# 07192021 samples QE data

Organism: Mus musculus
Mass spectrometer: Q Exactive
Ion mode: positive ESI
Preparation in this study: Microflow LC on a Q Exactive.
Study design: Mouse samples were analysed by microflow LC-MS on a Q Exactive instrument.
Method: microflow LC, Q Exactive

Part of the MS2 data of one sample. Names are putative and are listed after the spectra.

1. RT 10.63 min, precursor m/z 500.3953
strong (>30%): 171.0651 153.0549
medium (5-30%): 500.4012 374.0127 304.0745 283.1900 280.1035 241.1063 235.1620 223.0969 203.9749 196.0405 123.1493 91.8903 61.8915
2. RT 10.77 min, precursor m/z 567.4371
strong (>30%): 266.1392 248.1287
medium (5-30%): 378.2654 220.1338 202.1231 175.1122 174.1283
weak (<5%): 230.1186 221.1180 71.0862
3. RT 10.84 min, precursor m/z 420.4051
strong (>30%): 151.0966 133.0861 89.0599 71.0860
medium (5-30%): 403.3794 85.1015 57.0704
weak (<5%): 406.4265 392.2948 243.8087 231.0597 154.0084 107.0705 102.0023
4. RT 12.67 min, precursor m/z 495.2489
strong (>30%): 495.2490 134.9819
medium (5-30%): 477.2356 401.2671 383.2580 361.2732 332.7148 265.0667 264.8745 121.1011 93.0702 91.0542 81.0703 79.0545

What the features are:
1 (500.3953): Likely formula C28H50O6 ([M+NH4]+, ion C28H54NO6+).
Assigned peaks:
- 153.0549 C8H9O3+
- 171.0651 C8H11O4+
- 223.0969 C12H15O4+
- 283.1900 C16H27O4+
- 500.4012 C28H54NO6+ precursor
2 (567.4371): Ion formula probably C32H59N2O6+.
Assigned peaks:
- 174.1283 C12H16N+
- 175.1122 C12H15O+
- 202.1231 C13H16NO+
- 220.1338 C13H18NO2+
- 221.1180 C13H17O3+
- 230.1186 C14H16NO2+
- 248.1287 C14H18NO3+
- 266.1392 C14H20NO4+
- 378.2654 C22H36NO4+ (loss of C10H23NO2)
3 (420.4051): Likely formula C24H50O4 ([M+NH4]+, ion C24H54NO4+). Class: Organooxygen compounds.
Assigned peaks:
- 57.0704 C4H9+
- 71.0860 C5H11+
- 85.1015 C6H13+
- 107.0705 C4H11O3+
- 151.0966 C6H15O4+
- 403.3794 C24H51O4+ (loss of NH3)
Ranked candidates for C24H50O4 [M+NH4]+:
- 2-[2-(2-octadecoxyethoxy)ethoxy]ethanol, CCCCCCCCCCCCCCCCCCOCCOCCOCCO 0.46
- CC(C)CCCCCCCCCCCCCCCOCCOCCOCCO (in silico) 0.06
- not listed 0.48
4 (495.2489): Likely formula C24H41O7P ([M+Na]+, ion C24H41NaO7P+). Class: Glycerophospholipids.
Assigned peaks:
- 79.0545 C6H7+
- 81.0703 C6H9+
- 91.0542 C7H7+
- 93.0702 C7H9+
- 121.1011 C9H13+
- 134.9819 CH5NaO4P+
- 361.2732 C23H37O3+ (loss of CH4NaO4P)
- 401.2671 C23H38NaO4+ (loss of CH3O3P)
- 495.2490 C24H41NaO7P+ precursor
Ranked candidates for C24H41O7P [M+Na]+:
- CCCCCC=CCC=CCC=CCC=CCCCC(=O)OCC(O)COP(=O)(O)OC (in silico) 0.16
- CCCCCC=CCC=CCC=CCC=CCCCC(=O)OC(CO)COP(=O)(O)OC (in silico) 0.04
- not listed 0.80
